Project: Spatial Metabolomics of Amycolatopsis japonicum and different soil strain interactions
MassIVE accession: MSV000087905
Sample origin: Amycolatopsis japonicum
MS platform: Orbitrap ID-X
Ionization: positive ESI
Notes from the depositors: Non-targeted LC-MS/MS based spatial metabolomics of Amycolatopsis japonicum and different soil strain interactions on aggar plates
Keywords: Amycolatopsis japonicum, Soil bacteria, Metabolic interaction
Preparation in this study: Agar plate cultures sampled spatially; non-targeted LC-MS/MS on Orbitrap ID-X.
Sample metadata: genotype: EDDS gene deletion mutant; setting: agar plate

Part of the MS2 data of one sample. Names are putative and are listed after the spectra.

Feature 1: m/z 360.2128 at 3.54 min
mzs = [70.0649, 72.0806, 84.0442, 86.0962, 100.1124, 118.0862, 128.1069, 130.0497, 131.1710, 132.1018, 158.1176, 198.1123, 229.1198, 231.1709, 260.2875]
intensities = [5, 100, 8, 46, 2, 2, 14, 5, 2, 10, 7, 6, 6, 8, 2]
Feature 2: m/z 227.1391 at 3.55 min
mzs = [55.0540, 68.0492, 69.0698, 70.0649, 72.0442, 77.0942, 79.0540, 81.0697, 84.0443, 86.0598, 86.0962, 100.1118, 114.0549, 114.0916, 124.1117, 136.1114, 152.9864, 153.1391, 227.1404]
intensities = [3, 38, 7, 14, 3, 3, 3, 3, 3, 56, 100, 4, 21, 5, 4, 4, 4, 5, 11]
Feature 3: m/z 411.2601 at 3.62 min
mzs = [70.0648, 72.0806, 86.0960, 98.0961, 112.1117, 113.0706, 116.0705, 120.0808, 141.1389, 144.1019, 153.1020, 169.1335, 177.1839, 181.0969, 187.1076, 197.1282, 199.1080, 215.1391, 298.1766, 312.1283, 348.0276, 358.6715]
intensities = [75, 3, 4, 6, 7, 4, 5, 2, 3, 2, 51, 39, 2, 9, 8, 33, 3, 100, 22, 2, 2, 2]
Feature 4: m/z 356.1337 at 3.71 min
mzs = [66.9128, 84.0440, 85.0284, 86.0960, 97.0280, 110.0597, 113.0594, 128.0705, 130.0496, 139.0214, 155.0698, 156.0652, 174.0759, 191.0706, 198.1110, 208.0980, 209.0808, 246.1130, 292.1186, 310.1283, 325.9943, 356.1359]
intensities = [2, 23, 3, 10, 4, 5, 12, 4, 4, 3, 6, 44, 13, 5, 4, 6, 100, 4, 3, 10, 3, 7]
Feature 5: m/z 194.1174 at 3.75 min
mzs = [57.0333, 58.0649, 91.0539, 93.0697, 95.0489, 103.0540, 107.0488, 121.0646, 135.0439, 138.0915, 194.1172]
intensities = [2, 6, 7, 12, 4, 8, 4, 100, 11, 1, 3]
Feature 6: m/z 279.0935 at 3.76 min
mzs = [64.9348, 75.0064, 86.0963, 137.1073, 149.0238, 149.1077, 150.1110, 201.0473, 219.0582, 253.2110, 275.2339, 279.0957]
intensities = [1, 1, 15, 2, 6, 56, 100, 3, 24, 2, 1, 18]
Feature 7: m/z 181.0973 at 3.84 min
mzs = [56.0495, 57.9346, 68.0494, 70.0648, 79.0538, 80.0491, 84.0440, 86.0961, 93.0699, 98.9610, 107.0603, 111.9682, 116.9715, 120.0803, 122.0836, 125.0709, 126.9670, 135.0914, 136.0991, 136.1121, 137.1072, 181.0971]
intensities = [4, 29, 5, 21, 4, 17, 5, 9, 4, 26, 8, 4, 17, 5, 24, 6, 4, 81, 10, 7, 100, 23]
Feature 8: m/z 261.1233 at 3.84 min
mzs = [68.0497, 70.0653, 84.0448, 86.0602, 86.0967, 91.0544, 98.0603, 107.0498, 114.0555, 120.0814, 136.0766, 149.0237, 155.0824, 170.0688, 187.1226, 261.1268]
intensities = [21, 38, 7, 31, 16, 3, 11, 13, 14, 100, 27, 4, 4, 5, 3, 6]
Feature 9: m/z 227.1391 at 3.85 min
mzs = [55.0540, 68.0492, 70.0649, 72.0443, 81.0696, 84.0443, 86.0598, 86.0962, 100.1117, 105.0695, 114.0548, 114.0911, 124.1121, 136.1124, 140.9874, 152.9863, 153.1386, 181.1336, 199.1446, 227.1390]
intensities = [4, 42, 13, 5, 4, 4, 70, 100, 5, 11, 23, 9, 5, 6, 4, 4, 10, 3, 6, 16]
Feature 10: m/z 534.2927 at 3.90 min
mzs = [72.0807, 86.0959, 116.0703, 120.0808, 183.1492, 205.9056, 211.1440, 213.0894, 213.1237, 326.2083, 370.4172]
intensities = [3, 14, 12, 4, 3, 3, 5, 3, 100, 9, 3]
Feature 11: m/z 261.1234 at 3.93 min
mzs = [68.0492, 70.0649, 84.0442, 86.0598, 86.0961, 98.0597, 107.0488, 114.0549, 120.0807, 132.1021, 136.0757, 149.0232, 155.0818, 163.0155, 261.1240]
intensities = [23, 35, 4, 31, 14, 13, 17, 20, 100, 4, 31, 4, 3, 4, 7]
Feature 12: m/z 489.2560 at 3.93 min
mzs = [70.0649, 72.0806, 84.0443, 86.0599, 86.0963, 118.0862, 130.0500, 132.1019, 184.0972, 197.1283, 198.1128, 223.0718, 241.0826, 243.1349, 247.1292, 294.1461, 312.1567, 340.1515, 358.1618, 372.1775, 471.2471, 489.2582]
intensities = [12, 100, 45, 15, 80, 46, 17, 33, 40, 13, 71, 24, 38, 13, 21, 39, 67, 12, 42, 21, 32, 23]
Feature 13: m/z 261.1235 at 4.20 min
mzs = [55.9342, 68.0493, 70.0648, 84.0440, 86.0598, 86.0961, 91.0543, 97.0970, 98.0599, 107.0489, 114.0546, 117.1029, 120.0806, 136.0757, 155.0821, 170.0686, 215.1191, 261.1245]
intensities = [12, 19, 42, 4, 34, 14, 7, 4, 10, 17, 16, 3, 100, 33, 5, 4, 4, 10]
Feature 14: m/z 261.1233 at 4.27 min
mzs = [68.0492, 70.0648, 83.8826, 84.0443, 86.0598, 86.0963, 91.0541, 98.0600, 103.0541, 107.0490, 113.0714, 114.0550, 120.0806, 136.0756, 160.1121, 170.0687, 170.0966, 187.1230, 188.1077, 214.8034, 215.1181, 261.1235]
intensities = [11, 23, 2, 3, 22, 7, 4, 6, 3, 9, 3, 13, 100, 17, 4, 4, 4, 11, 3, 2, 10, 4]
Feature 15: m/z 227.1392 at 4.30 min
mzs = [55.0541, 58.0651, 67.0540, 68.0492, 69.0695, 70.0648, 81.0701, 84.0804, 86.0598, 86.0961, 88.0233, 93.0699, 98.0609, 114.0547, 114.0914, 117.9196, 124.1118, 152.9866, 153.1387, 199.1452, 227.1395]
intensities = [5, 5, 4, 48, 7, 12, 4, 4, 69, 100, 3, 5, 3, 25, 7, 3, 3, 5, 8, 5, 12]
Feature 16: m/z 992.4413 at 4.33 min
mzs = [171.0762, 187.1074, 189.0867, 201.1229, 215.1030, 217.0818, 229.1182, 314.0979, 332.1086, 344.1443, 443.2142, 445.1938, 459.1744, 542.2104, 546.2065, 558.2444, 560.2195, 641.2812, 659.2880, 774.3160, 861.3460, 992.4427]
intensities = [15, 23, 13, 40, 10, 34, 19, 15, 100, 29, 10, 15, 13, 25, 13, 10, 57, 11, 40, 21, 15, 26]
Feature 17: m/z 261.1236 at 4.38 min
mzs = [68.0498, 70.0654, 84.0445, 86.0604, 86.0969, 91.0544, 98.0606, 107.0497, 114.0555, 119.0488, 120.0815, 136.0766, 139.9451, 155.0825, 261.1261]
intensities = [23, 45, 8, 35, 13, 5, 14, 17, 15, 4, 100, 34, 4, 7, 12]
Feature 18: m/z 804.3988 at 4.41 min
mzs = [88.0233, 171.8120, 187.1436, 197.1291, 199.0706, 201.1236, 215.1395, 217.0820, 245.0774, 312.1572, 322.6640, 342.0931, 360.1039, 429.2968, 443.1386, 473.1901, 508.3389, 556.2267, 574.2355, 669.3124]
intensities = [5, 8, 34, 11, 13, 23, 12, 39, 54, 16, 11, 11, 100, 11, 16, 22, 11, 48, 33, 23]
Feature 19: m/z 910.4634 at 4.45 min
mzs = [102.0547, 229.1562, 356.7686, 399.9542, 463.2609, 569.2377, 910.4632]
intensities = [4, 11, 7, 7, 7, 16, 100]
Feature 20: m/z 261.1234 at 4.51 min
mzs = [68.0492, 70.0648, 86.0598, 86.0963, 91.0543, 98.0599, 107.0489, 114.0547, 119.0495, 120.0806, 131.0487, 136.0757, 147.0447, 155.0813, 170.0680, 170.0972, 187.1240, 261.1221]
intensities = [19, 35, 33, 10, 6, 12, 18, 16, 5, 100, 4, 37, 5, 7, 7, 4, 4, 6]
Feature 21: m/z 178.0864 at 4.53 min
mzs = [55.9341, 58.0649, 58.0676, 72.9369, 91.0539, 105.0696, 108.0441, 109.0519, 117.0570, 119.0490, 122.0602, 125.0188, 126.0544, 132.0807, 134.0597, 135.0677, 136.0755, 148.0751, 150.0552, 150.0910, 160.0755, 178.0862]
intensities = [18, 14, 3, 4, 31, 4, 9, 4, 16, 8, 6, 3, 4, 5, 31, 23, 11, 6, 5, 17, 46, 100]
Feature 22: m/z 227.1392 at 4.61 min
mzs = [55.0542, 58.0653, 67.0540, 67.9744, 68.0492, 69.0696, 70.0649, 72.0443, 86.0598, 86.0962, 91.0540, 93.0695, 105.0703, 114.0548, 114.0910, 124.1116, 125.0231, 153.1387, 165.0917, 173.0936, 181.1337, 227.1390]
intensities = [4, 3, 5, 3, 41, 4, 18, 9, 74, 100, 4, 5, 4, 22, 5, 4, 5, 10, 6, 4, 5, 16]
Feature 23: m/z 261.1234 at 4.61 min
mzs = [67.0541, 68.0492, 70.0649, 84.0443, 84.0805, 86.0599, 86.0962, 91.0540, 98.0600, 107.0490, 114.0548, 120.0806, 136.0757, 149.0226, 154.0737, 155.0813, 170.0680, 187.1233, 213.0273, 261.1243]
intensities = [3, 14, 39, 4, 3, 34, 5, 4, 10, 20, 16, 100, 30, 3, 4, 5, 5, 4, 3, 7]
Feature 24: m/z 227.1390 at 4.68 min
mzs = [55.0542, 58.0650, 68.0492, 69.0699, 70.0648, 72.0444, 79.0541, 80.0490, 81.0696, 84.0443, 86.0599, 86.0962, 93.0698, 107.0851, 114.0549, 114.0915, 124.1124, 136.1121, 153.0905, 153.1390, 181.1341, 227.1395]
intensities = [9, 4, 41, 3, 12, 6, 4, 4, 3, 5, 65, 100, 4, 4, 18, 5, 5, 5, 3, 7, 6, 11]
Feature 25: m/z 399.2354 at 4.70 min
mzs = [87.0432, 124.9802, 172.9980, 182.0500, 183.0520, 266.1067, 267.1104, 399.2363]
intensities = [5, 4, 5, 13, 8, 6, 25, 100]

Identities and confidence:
1 (360.2128): Likely formula C16H29N3O6 ([M+H]+, ion C16H30N3O6+). Likely class: Carboxylic acids and derivatives. Estimated probability 0.97.
Assigned peaks: 231.1709: C11H23N2O3+; 198.1123: C10H16NO3+; 158.1176: C8H16NO2+; 132.1018: C6H14NO2+; 130.0497: C5H8NO3+; 128.1069: C7H14NO+; 86.0962: C5H12N+; 84.0442: C4H6NO+; 72.0806: C4H10N+; 70.0649: C4H8N+
2 (227.1391): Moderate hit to cyclo(L-Leu-L-4-Hyp), CC(C)CC1NC(=O)C2CC(O)CN2C1=O; C11H18N2O3 as [M+H]+. The formula is firmer than the structure. (Organic acids and derivatives > Carboxylic acids and derivatives).
Assigned peaks: 227.1404: precursor; 153.1391: C9H17N2+ (loss of C2H2O3); 136.1114: C9H14N+ (loss of C2H5NO3); 124.1117: C8H14N+; 114.0916: C6H12NO+; 114.0549: C5H8NO2+; 86.0962: C5H12N+; 86.0598: C4H8NO+; 81.0697: C6H9+; 72.0442: C3H6NO+; 70.0649: C4H8N+; 69.0698: C5H9+; 68.0492: C4H6N+
3 (411.2601): Likely formula C20H34N4O5 ([M+H]+, ion C20H35N4O5+). Likely class: Polypeptides.
Assigned peaks: 298.1766: C14H24N3O4+; 215.1391: C10H19N2O3+; 197.1282: C10H17N2O2+; 187.1076: C8H15N2O3+; 181.0969: C9H13N2O2+; 169.1335: C9H17N2O+; 153.1020: C8H13N2O+; 116.0705: C5H10NO2+; 113.0706: C5H9N2O+; 112.1117: C7H14N+; 98.0961: C6H12N+; 70.0648: C4H8N+
4 (356.1337): Composition C16H22NO8+; not identified further. Likely class: Carboxylic acids and derivatives.
Assigned peaks: 356.1359: precursor; 310.1283: C15H20NO6+ (loss of CH2O2); 246.1130: C14H16NO3+; 209.0808: C11H13O4+; 191.0706: C11H11O3+; 174.0759: C7H12NO4+; 156.0652: C7H10NO3+; 155.0698: C8H11O3+; 128.0705: C6H10NO2+; 113.0594: C6H9O2+; 110.0597: C6H8NO+; 86.0960: C5H12N+; 84.0440: C4H6NO+
5 (194.1174): Composition C11H16NO2+; not identified further.
Assigned peaks: 194.1172: precursor; 135.0439: C8H7O2+ (loss of C3H9N); 121.0646: C8H9O+ (loss of C3H7NO); 103.0540: C8H7+ (loss of C3H9NO2); 95.0489: C6H7O+ (loss of C5H9NO); 93.0697: C7H9+; 91.0539: C7H7+; 58.0649: C3H8N+
6 (279.0935): No confident match or formula.
7 (181.0973): Composition C9H13N2O2+; not identified further. Estimated probability 1.00.
Assigned peaks: 181.0971: precursor; 137.1072: C8H13N2+ (loss of CO2); 135.0914: C8H11N2+ (loss of CH2O2); 125.0709: C6H9N2O+ (loss of C3H4O); 122.0836: C7H10N2+•; 120.0803: C8H10N+ (loss of CH3NO2); 107.0603: C6H7N2+ (loss of C3H6O2); 84.0440: C4H6NO+ (loss of C5H7NO); 80.0491: C5H6N+; 79.0538: C6H7+; 70.0648: C4H8N+; 68.0494: C4H6N+; 56.0495: C3H6N+
8 (261.1233): Likely formula C14H16N2O3 ([M+H]+, ion C14H17N2O3+). Likely class: Carboxylic acids and derivatives.
Chance of each structure for C14H16N2O3 [M+H]+: cyclo(Phe-4-Hyp), O=C1C(Cc2ccccc2)N=C(O)C2CC(O)CN12 0.30; cyclo(tyrosyl-prolyl), O=C1NC(Cc2ccc(O)cc2)C(=O)N2CCCC12 0.27; cyclo(-L-Phe-D-6-Hyp), O=C1C(Cc2ccccc2)N=C(O)C2(O)CCCN12 0.09; O=C1NC(Cc2ccccc2)C(=O)N2CCC(O)C12 0.03; other 0.31
Assigned peaks: 149.0237: C8H5O3+; 120.0814: C8H10N+; 114.0555: C5H8NO2+; 107.0498: C7H7O+; 98.0603: C5H8NO+; 86.0967: C5H12N+; 86.0602: C4H8NO+; 84.0448: C4H6NO+; 70.0653: C4H8N+; 68.0497: C4H6N+
9 (227.1391): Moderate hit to cyclo(L-Leu-L-4-Hyp), CC(C)CC1NC(=O)C2CC(O)CN2C1=O; C11H18N2O3 as [M+H]+. The formula is firmer than the structure. Compound class: Organic acids and derivatives / Carboxylic acids and derivatives.
Assigned peaks: 227.1390: precursor; 199.1446: C10H19N2O2+ (loss of CO); 181.1336: C10H17N2O+ (loss of CH2O2); 153.1386: C9H17N2+ (loss of C2H2O3); 136.1124: C9H14N+ (loss of C2H5NO3); 114.0911: C6H12NO+; 114.0548: C5H8NO2+; 86.0962: C5H12N+; 86.0598: C4H8NO+; 68.0492: C4H6N+
10 (534.2927): Likely formula C26H39N5O7 ([M+H]+, ion C26H40N5O7+).
Assigned peaks: 213.1237: C10H17N2O3+; 211.1440: C11H19N2O2+; 120.0808: C8H10N+; 116.0703: C5H10NO2+; 86.0959: C5H12N+
11 (261.1234): Composition C14H17N2O3+; not identified further. Likely class: Carboxylic acids and derivatives. Estimated probability 1.00.
Assigned peaks: 261.1240: precursor; 136.0757: C8H10NO+; 120.0807: C8H10N+; 114.0549: C5H8NO2+; 107.0488: C7H7O+; 98.0597: C5H8NO+; 86.0961: C5H12N+; 86.0598: C4H8NO+; 84.0442: C4H6NO+; 70.0649: C4H8N+; 68.0492: C4H6N+
12 (489.2560): Likely formula C21H36N4O9 ([M+H]+, ion C21H37N4O9+). Likely class: Carboxylic acids and derivatives.
Assigned peaks: 489.2582: precursor; 358.1618: C17H26O8+•; 312.1567: C16H24O6+•; 294.1461: C16H22O5+•; 247.1292: C10H19N2O5+; 241.0826: C10H13N2O5+; 223.0718: C10H11N2O4+; 198.1128: C10H16NO3+; 197.1283: C10H17N2O2+; 184.0972: C9H14NO3+; 132.1019: C6H14NO2+; 130.0500: C5H8NO3+; 118.0862: C5H12NO2+; 86.0963: C5H12N+; 86.0599: C4H8NO+; 84.0443: C4H6NO+; 72.0806: C4H10N+; 70.0649: C4H8N+
13 (261.1235): Composition C14H17N2O3+; not identified further. Likely class: Carboxylic acids and derivatives.
Assigned peaks: 261.1245: precursor; 155.0821: C7H11N2O2+; 136.0757: C8H10NO+; 120.0806: C8H10N+; 114.0546: C5H8NO2+; 107.0489: C7H7O+; 98.0599: C5H8NO+; 91.0543: C7H7+; 86.0961: C5H12N+; 86.0598: C4H8NO+; 70.0648: C4H8N+; 68.0493: C4H6N+
14 (261.1233): Likely formula C14H16N2O3 ([M+H]+, ion C14H17N2O3+). Likely class: Carboxylic acids and derivatives. Estimated probability 0.92.
Chance of each structure for C14H16N2O3 [M+H]+: cyclo(Phe-4-Hyp), O=C1C(Cc2ccccc2)N=C(O)C2CC(O)CN12 0.30; cyclo(tyrosyl-prolyl), O=C1NC(Cc2ccc(O)cc2)C(=O)N2CCCC12 0.27; cyclo(-L-Phe-D-6-Hyp), O=C1C(Cc2ccccc2)N=C(O)C2(O)CCCN12 0.09; O=C1NC(Cc2ccccc2)C(=O)N2CCC(O)C12 0.03; other 0.31
Assigned peaks: 261.1235: precursor; 215.1181: C13H15N2O+ (loss of CH2O2); 187.1230: C12H15N2+ (loss of C2H2O3); 170.0966: C12H12N+ (loss of C2H5NO3); 160.1121: C11H14N+; 136.0756: C8H10NO+; 120.0806: C8H10N+; 114.0550: C5H8NO2+; 107.0490: C7H7O+; 98.0600: C5H8NO+; 91.0541: C7H7+; 86.0963: C5H12N+; 86.0598: C4H8NO+; 70.0648: C4H8N+; 68.0492: C4H6N+
15 (227.1392): [M+H]+ of C11H18N2O3. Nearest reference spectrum cyclo(L-Leu-L-4-Hyp), CC(C)CC1NC(=O)C2CC(O)CN2C1=O; the fit is partial, so an isomer is as likely. Class: Organic acids and derivatives / Carboxylic acids and derivatives.
Assigned peaks: 227.1395: precursor; 153.1387: C9H17N2+ (loss of C2H2O3); 114.0914: C6H12NO+; 114.0547: C5H8NO2+; 86.0961: C5H12N+; 86.0598: C4H8NO+; 68.0492: C4H6N+
16 (992.4413): Not annotated.
17 (261.1236): Likely formula C14H16N2O3 ([M+H]+, ion C14H17N2O3+). Likely class: Carboxylic acids and derivatives.
Chance of each structure for C14H16N2O3 [M+H]+: cyclo(Phe-4-Hyp), O=C1C(Cc2ccccc2)N=C(O)C2CC(O)CN12 0.30; cyclo(tyrosyl-prolyl), O=C1NC(Cc2ccc(O)cc2)C(=O)N2CCCC12 0.27; cyclo(-L-Phe-D-6-Hyp), O=C1C(Cc2ccccc2)N=C(O)C2(O)CCCN12 0.09; O=C1NC(Cc2ccccc2)C(=O)N2CCC(O)C12 0.03; other 0.31
Assigned peaks: 261.1261: precursor; 120.0815: C8H10N+; 114.0555: C5H8NO2+; 107.0497: C7H7O+; 98.0606: C5H8NO+; 91.0544: C7H7+; 86.0969: C5H12N+; 86.0604: C4H8NO+; 84.0445: C4H6NO+; 70.0654: C4H8N+; 68.0498: C4H6N+
18 (804.3988): Unknown.
19 (910.4634): Unassigned.
20 (261.1234): Composition C14H17N2O3+; not identified further. Likely class: Carboxylic acids and derivatives.
Assigned peaks: 261.1221: precursor; 155.0813: C7H11N2O2+; 147.0447: C9H7O2+; 136.0757: C8H10NO+; 120.0806: C8H10N+; 119.0495: C8H7O+; 114.0547: C5H8NO2+; 107.0489: C7H7O+; 98.0599: C5H8NO+; 91.0543: C7H7+; 86.0963: C5H12N+; 86.0598: C4H8NO+; 70.0648: C4H8N+; 68.0492: C4H6N+
21 (178.0864): Composition C10H12NO2+; not identified further.
Assigned peaks: 178.0862: precursor; 160.0755: C10H10NO+ (loss of H2O); 150.0910: C9H12NO+ (loss of CO); 150.0552: C8H8NO2+ (loss of C2H4); 148.0751: C9H10NO+ (loss of CH2O); 136.0755: C8H10NO+ (loss of C2H2O); 135.0677: C8H9NO+•; 134.0597: C8H8NO+ (loss of C2H4O); 132.0807: C9H10N+ (loss of CH2O2); 126.0544: C6H8NO2+ (loss of C4H4); 122.0602: C7H8NO+ (loss of C3H4O); 119.0490: C8H7O+ (loss of C2H5NO); 117.0570: C8H7N+•; 108.0441: C6H6NO+ (loss of C4H6O); 105.0696: C8H9+ (loss of C2H3NO2); 91.0539: C7H7+ (loss of C3H5NO2); 58.0649: C3H8N+
22 (227.1392): Formula C11H18N2O3, ion [M+H]+. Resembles cyclo(L-Leu-L-4-Hyp) (CC(C)CC1NC(=O)C2CC(O)CN2C1=O) but not peak for peak; possibly an isomer. (Carboxylic acids and derivatives).
Assigned peaks: 227.1390: precursor; 181.1337: C10H17N2O+ (loss of CH2O2); 153.1387: C9H17N2+ (loss of C2H2O3); 124.1116: C8H14N+; 114.0910: C6H12NO+; 114.0548: C5H8NO2+; 93.0695: C7H9+; 86.0962: C5H12N+; 86.0598: C4H8NO+; 72.0443: C3H6NO+; 70.0649: C4H8N+; 69.0696: C5H9+; 68.0492: C4H6N+; 67.0540: C5H7+; 58.0653: C3H8N+
23 (261.1234): Composition C14H17N2O3+; not identified further. Likely class: Carboxylic acids and derivatives. Estimated probability 1.00.
Assigned peaks: 261.1243: precursor; 187.1233: C12H15N2+ (loss of C2H2O3); 155.0813: C7H11N2O2+; 136.0757: C8H10NO+; 120.0806: C8H10N+; 114.0548: C5H8NO2+; 107.0490: C7H7O+; 98.0600: C5H8NO+; 91.0540: C7H7+; 86.0962: C5H12N+; 86.0599: C4H8NO+; 84.0443: C4H6NO+; 70.0649: C4H8N+; 68.0492: C4H6N+
24 (227.1390): Tentative: cyclo(L-Leu-L-4-Hyp) (C11H18N2O3, [M+H]+), CC(C)CC1NC(=O)C2CC(O)CN2C1=O, or a close isomer. Belongs to Organic acids and derivatives > Carboxylic acids and derivatives.
Assigned peaks: 227.1395: precursor; 181.1341: C10H17N2O+ (loss of CH2O2); 153.1390: C9H17N2+ (loss of C2H2O3); 136.1121: C9H14N+ (loss of C2H5NO3); 124.1124: C8H14N+; 114.0915: C6H12NO+; 114.0549: C5H8NO2+; 107.0851: C8H11+; 93.0698: C7H9+; 86.0962: C5H12N+; 86.0599: C4H8NO+; 81.0696: C6H9+; 80.0490: C5H6N+; 72.0444: C3H6NO+; 70.0648: C4H8N+; 69.0699: C5H9+; 68.0492: C4H6N+; 58.0650: C3H8N+
25 (399.2354): Unknown.
